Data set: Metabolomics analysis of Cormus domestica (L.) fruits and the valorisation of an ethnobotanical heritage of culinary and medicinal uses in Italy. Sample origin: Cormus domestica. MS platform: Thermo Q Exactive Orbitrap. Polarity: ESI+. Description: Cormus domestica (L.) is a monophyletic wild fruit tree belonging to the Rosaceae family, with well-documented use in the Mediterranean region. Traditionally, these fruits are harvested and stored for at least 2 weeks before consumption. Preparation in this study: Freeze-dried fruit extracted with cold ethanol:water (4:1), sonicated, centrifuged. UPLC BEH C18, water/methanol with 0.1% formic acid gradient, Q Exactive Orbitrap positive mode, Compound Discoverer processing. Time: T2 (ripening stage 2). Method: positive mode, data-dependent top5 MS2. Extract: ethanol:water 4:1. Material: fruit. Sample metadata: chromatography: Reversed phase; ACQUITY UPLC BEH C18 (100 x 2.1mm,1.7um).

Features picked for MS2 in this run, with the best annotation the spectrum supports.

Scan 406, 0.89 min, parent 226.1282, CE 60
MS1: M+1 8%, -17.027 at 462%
69.0335	100	C4H5O+
129.0547	55	C6H9O3+ loss of C2H11NO3
85.0284	42	C4H5O2+
83.0492	41	C5H7O+
165.0760	29	C6H13O5+ loss of C2H7NO
147.0653	27	C6H11O4+ loss of C2H9NO2
111.0441	26	C6H7O2+
57.0336	16	C3H5O+
87.0442	11	C4H7O2+
61.0285	11	C2H5O2+
ID: Ion formula C8H20NO6+; adduct and structure open. Estimated probability 1.00.

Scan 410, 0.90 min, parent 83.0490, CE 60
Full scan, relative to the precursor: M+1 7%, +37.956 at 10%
83.0492	100	C5H7O+ (precursor)
55.0545	28	C4H7+ loss of CO
55.0181	3	C3H3O+ loss of C2H4
53.0388	2	C4H5+ loss of CH2O
ID: Ion formula C5H7O+; adduct and structure open. Estimated probability 1.00.

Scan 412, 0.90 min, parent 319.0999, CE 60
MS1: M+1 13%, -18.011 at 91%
319.1012	100	C11H20NaO9+ (precursor)
157.0473	57	C5H10NaO4+
69.0335	15	C4H5O+
203.0531	14	C6H12NaO6+
257.0996	12	C10H18NaO6+ loss of CH2O3
185.0425	10	C6H10NaO5+
85.0285	7	C4H5O2+
155.0610	6
246.9972	5
97.0285	5	C5H5O2+
ID: Ion C11H20NaO9+, likely [M+Na]+ of C11H20O9; structure open. Estimated probability 0.98.

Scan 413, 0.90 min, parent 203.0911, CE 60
81.0335	100	C5H5O+
69.0335	51	C4H5O+
83.0492	51	C5H7O+
111.0440	32	C6H7O2+ loss of C3H8O3
55.0545	24	C4H7+
95.0493	23	C6H7O+
85.0282	16	C4H5O2+
143.0706	14	C7H11O3+ loss of C2H4O2
58.9950	9
97.0649	9	C6H9O+
ID: Ion formula C9H15O5+; adduct and structure open. Estimated probability 0.98.
Possible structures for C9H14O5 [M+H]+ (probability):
- 41% COC1COC2C(OC(C)=O)COC12
- 6% COC1OC(C)C2OC2C1OC(C)=O
- 53% something else

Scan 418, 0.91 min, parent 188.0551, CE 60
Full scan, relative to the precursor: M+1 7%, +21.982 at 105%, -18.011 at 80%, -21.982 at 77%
142.0500	100	C6H8NO3+ loss of CH2O2
114.0551	76	C5H8NO2+ loss of C2H2O3
56.0497	31	C3H6N+
170.0450	27	C7H8NO4+ loss of H2O
66.0339	22	C4H4N+
102.0550	13	C4H8NO2+ loss of C3H2O3
87.0077	10	C3H3O3+
142.0863	8
84.0444	6	C4H6NO+
100.0393	5	C4H6NO2+ loss of C3H4O3
ID: Ion formula C7H10NO5+; adduct and structure open. Estimated probability 1.00.

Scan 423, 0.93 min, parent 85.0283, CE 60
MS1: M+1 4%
85.0285	100	C4H5O2+ (precursor)
57.0337	27	C3H5O+ loss of CO
55.0181	15	C3H3O+ loss of CH2O
56.9649	1
ID: Ion formula C4H5O2+; adduct and structure open. May be an in-source fragment. Estimated probability 1.00.

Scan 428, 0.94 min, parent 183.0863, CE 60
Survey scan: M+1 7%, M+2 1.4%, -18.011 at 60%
69.0335	100	C4H5O+
83.0492	30	C5H7O+
85.0285	23	C4H5O2+ loss of C2H10O4
57.0337	17	C3H5O+
111.0441	17	C6H7O2+ loss of H8O4
61.0285	16	C2H5O2+
129.0546	15	C6H9O3+ loss of 3 H2O
81.0336	8	C5H5O+
87.0441	8	C4H7O2+ loss of C2H8O4
99.0441	8	C5H7O2+ loss of CH8O4
ID: [M+H]+ of C6H14O6. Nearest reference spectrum Mannitol, OC(C(O)CO)C(O)C(O)CO; the fit is partial, so an isomer is as likely. Belongs to Organooxygen compounds.

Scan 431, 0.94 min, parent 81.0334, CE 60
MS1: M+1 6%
81.0336	100	C5H5O+ (precursor)
53.0388	44	C4H5+ loss of CO
79.0542	12
51.0232	3	C4H3+ loss of CH2O
ID: Ion formula C5H5O+; adduct and structure open. Estimated probability 1.00.

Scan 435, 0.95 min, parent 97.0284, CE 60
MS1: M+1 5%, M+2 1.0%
97.0285	100	C5H5O2+ (precursor)
69.0335	47	C4H5O+ loss of CO
71.0128	10	C3H3O2+ loss of C2H2
ID: Ion formula C5H5O2+; adduct and structure open. Estimated probability 1.00.

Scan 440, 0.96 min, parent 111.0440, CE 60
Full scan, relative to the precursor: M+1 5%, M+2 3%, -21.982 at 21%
111.0441	100	C6H7O2+ (precursor)
83.0492	82	C5H7O+ loss of CO
55.0545	54	C4H7+ loss of C2O2
69.0335	28	C4H5O+ loss of C2H2O
95.0128	19	C5H3O2+ loss of CH4
65.0386	15	C5H5+ loss of CH2O2
96.0206	12	C5H4O2+•
55.0181	11	C3H3O+ loss of C3H4O
97.0078	8
68.0257	8
ID: Ion formula C6H7O2+; adduct and structure open. Estimated probability 1.00.

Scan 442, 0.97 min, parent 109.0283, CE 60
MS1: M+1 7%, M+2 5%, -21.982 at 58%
81.0336	100	C5H5O+ loss of CO
109.0285	42	C6H5O2+ (precursor)
53.0388	30	C4H5+ loss of C2O2
55.0180	9	C3H3O+ loss of C3H2O
67.0542	6
ID: Ion formula C6H5O2+; adduct and structure open. Estimated probability 1.00.

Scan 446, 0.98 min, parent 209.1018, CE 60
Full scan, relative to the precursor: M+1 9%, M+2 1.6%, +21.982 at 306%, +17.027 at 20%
69.0335	100	C4H5O+
83.0492	34	C5H7O+
85.0285	33	C4H5O2+
129.0547	27	C6H9O3+ loss of C2H8O3
111.0442	19	C6H7O2+ loss of C2H10O4
57.0337	13	C3H5O+
61.0285	11	C2H5O2+
147.0653	10	C6H11O4+ loss of C2H6O2
103.0390	9	C4H7O3+
55.0544	9	C4H7+
ID: Ion C8H17O6+, likely [M+H]+ of C8H16O6; structure open. Estimated probability 0.71.
Possible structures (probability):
- 42% 6-ethenoxyhexane-1,2,3,4,5-pentol, C=COCC(O)C(O)C(O)C(O)CO as [M+H]+
- 9% 6-(1-hydroxyethoxy)hexane-1,2,3,4,5-pentol, CC(O)OCC(O)C(O)C(O)C(O)CO as [M+H-H2O]+
- 8% CC1OCC(O)C(C(O)C(O)CO)O1 as [M+H]+
- 41% something else

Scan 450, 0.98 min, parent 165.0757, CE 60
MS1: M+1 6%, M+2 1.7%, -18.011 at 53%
69.0335	100	C4H5O+ loss of C2H8O4
85.0284	39	C4H5O2+ loss of C2H8O3
83.0492	33	C5H7O+ loss of CH6O4
57.0337	21	C3H5O+
111.0441	16	C6H7O2+ loss of 3 H2O
61.0285	15	C2H5O2+
129.0547	13	C6H9O3+ loss of 2 H2O
55.0544	11	C4H7+
81.0336	9	C5H5O+ loss of CH8O4
103.0390	9	C4H7O3+ loss of C2H6O2
ID: Ion formula C6H13O5+; adduct and structure open. Estimated probability 1.00.

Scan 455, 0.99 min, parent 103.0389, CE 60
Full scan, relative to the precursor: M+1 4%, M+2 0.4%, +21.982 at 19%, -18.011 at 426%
103.0390	100	C4H7O3+ (precursor)
85.0284	78	C4H5O2+ loss of H2O
71.0128	41	C3H3O2+ loss of CH4O
61.0285	32	C2H5O2+ loss of C2H2O
57.0337	30	C3H5O+ loss of CH2O2
84.9598	12
56.9648	6
73.0284	5	C3H5O2+ loss of CH2O
75.0440	5	C3H7O2+ loss of CO
ID: Ion formula C4H7O3+; adduct and structure open. May be an in-source fragment. Estimated probability 1.00.

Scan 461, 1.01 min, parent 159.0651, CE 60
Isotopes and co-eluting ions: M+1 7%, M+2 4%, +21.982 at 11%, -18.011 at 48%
69.0336	100	C4H5O+ loss of C3H6O3
85.0284	73	C4H5O2+ loss of C3H6O2
99.0442	72	C5H7O2+ loss of C2H4O2
71.0492	52	C4H7O+ loss of C3H4O3
81.0336	51	C5H5O+ loss of C2H6O3
141.0183	49
97.0285	49	C5H5O2+ loss of C2H6O2
59.0493	44	C3H7O+
55.0181	41	C3H3O+
159.0648	33	C7H11O4+ (precursor)
ID: Ion C7H11O4+, likely [M+H]+ of C7H10O4; structure open. Estimated probability 0.79.

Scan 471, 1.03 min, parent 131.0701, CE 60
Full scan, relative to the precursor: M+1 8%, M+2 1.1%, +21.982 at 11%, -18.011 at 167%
85.0648	100	C5H9O+ loss of CH2O2
69.0699	85	C5H9+ loss of CH2O3
71.0492	74	C4H7O+ loss of C2H4O2
113.0597	38	C6H9O2+ loss of H2O
85.0284	18	C4H5O2+ loss of C2H6O
67.0543	17	C5H7+ loss of CH2O2 + H2O
71.0128	13	C3H3O2+ loss of C3H8O
131.0705	13	C6H11O3+ (precursor)
98.9843	13
89.0597	10	C4H9O2+ loss of C2H2O
ID: Ion formula C6H11O3+; adduct and structure open. Estimated probability 1.00.

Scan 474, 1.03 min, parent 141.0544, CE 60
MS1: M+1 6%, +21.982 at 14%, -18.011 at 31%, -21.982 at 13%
109.0285	100	C6H5O2+ loss of CH4O
81.0336	89	C5H5O+ loss of C2H4O2
53.0388	18	C4H5+ loss of C3H4O3
95.0491	18	C6H7O+ loss of CH2O2
64.9273	17
67.0543	16	C5H7+ loss of C2H2O3
113.0235	16	C5H5O3+ loss of C2H4
141.0551	14	C7H9O3+ (precursor)
71.0492	9	C4H7O+ loss of C3H2O2
95.0129	8	C5H3O2+ loss of C2H6O
ID: Ion C7H9O3+, likely [M+H]+ of C7H8O3; structure open. Estimated probability 0.77.

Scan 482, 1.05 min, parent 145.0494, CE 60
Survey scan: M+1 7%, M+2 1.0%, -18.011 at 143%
69.0335	100	C4H5O+ loss of C2H4O3
85.0285	80	C4H5O2+ loss of C2H4O2
99.0442	56	C5H7O2+ loss of CH2O2
55.0181	30	C3H3O+ loss of C3H6O3
83.0128	23	C4H3O2+ loss of C2H6O2
127.0391	23	C6H7O3+ loss of H2O
97.0285	22	C5H5O2+ loss of CH4O2
145.0497	18	C6H9O4+ (precursor)
71.0492	18	C4H7O+ loss of C2H2O3
81.0336	17	C5H5O+ loss of CH2O2 + H2O
ID: Ion formula C6H9O4+; adduct and structure open. Estimated probability 1.00.

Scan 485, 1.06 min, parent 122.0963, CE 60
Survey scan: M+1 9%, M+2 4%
122.0965	100	C8H12N+ (precursor)
79.0543	8	C6H7+ loss of C2H5N
107.0729	3	C7H9N+•
62.9291	3
81.0699	3	C6H9+ loss of C2H3N
106.0652	2	C7H8N+ loss of CH4
53.0387	1	C4H5+ loss of C4H7N
95.0492	1
94.0653	1	C6H8N+ loss of C2H4
105.0446	1
ID: Ion formula C8H12N+; adduct and structure open. Likely class: Pyridines and derivatives. Estimated probability 1.00.

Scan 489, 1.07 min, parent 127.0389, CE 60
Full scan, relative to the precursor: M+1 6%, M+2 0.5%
69.0335	100	C4H5O+ loss of C2H2O2
81.0336	37	C5H5O+ loss of CH2O2
109.0285	31	C6H5O2+ loss of H2O
127.0391	16	C6H7O3+ (precursor)
99.0441	11	C5H7O2+ loss of CO
55.0181	10	C3H3O+ loss of C3H4O2
53.0388	9	C4H5+ loss of C2H2O3
97.0285	8	C5H5O2+ loss of CH2O
ID: Ion formula C6H7O3+; adduct and structure open. Estimated probability 1.00.

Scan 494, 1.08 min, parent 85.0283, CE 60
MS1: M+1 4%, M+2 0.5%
85.0285	100	C4H5O2+ (precursor)
57.0337	24	C3H5O+ loss of CO
55.0181	11	C3H3O+ loss of CH2O
ID: Ion formula C4H5O2+; adduct and structure open. May be an in-source fragment. Estimated probability 0.99.

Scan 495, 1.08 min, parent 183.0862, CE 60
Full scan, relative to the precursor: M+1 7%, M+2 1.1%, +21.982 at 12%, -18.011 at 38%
69.0336	100	C4H5O+
83.0492	30	C5H7O+
85.0285	27	C4H5O2+ loss of C2H10O4
111.0442	18	C6H7O2+ loss of H8O4
129.0547	17	C6H9O3+ loss of 3 H2O
61.0285	17	C2H5O2+
57.0337	16	C3H5O+
99.0441	12	C5H7O2+ loss of CH8O4
81.0336	9	C5H5O+
55.0545	8	C4H7+
ID: [M+H]+ of C6H14O6. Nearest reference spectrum Mannitol, OCC(O)C(O)C(O)C(O)CO; the fit is partial, so an isomer is as likely. Class: Organic oxygen compounds > Organooxygen compounds.

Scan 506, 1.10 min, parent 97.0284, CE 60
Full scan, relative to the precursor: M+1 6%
97.0286	100	C5H5O2+ (precursor)
69.0336	45	C4H5O+ loss of CO
71.0128	11	C3H3O2+ loss of C2H2
ID: Ion formula C5H5O2+; adduct and structure open. Estimated probability 1.00.

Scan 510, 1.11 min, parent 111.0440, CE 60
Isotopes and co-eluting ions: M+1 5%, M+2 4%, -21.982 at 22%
111.0442	100	C6H7O2+ (precursor)
83.0492	89	C5H7O+ loss of CO
55.0545	42	C4H7+ loss of C2O2
55.0181	24	C3H3O+ loss of C3H4O
95.0128	21	C5H3O2+ loss of CH4
97.0077	19
65.0386	15	C5H5+ loss of CH2O2
69.0336	14	C4H5O+ loss of C2H2O
96.0207	13	C5H4O2+•
68.0257	8
ID: Ion formula C6H7O2+; adduct and structure open. Estimated probability 1.00.

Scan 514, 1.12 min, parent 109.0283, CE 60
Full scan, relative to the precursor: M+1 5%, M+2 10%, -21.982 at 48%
81.0336	100	C5H5O+ loss of CO
109.0285	46	C6H5O2+ (precursor)
53.0388	31	C4H5+ loss of C2O2
55.0181	9	C3H3O+ loss of C3H2O
67.0543	7
72.9372	4
ID: Ion formula C6H5O2+; adduct and structure open. Estimated probability 1.00.

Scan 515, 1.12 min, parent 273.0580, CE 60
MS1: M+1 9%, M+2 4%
273.0591	100	C9H14NaO8+ (precursor)
185.0421	8	C6H10NaO5+ loss of C3H4O3
129.0165	6	C3H6NaO4+
85.0284	4	C4H5O2+
116.9663	4
191.0399	4
213.0376	4	C7H10NaO6+ loss of C2H4O2
83.0492	4	C5H7O+
130.9821	3
69.0336	3	C4H5O+
ID: Ion C9H14NaO8+, likely [M+Na]+ of C9H14O8; structure open. Estimated probability 0.94.
Possible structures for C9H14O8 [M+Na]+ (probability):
- 9% 4,6-O-[(1R)-1-carboxyethylidene]-galactose, CC1(C(=O)O)OCC2OC(O)C(O)C(O)C2O1
- 7% 3,4-O-[(1S)-1-carboxyethylidene]-galactose, CC1(C(=O)O)OC2C(CO)OC(O)C(O)C2O1
- 3% CC1(C(=O)O)OC2C(O)OC(CO)C(O)C2O1
- 81% something else

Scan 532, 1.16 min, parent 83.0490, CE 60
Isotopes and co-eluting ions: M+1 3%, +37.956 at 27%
83.0492	100	C5H7O+ (precursor)
55.0545	30	C4H7+ loss of CO
55.0181	3	C3H3O+ loss of C2H4
53.0388	2	C4H5+ loss of CH2O
ID: Ion formula C5H7O+; adduct and structure open. Estimated probability 1.00.

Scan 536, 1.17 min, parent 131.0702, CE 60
71.0492	100	C4H7O+ loss of C2H4O2
85.0648	92	C5H9O+ loss of CH2O2
69.0699	46	C5H9+ loss of CH2O3
67.0543	33	C5H7+ loss of CH2O2 + H2O
113.0598	28	C6H9O2+ loss of H2O
103.0391	20	C4H7O3+ loss of C2H4
85.0285	19	C4H5O2+ loss of C2H6O
98.9843	13
84.9598	12
71.0128	12	C3H3O2+ loss of C3H8O
ID: Ion C6H11O3+, likely [M+H]+ of C6H10O3; structure open. Estimated probability 0.97.
Possible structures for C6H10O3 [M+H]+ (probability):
- 27% Mevalolactone, CC1(O)CCOC(=O)C1
- 14% 3,4,5,6-Tetrahydro-4-hydroxy-6-methyl-2H-pyran-2-one, CC1CC(O)CC(=O)O1
- 5% 6-hydroxy-4-methyloxan-2-one, CC1CC(=O)OC(O)C1
- 3% 5-hydroxy-6-methyloxan-2-one, CC1OC(=O)CCC1O
- 51% something else

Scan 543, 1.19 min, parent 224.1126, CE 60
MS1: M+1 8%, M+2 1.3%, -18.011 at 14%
69.0336	100	C4H5O+
189.0759	96	C8H13O5+ loss of H2O + NH3
57.0337	84	C3H5O+
85.0285	67	C4H5O2+
127.0391	65	C6H7O3+ loss of C2H11NO3
97.0285	64	C5H5O2+
145.0496	56	C6H9O4+ loss of C2H9NO2
81.0335	40	C5H5O+
99.0442	32	C5H7O2+
109.0287	17	C6H5O2+
ID: Ion formula C8H18NO6+; adduct and structure open. Estimated probability 1.00.

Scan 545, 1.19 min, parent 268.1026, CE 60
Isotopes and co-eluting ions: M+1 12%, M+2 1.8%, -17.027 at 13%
131.0340	100	C5H7O4+
127.0391	77	C6H7O3+
99.0441	68	C5H7O2+
103.0390	68	C4H7O3+
109.0285	63	C6H5O2+
215.0553	39	C9H11O6+ loss of 2 H2O + NH3
85.0285	30	C4H5O2+
81.0335	26	C5H5O+
53.0388	17	C4H5+
61.0285	13	C2H5O2+
ID: Ion C9H18NO8+, likely [M+NH4]+ of C9H14O8; structure open. Estimated probability 0.99.
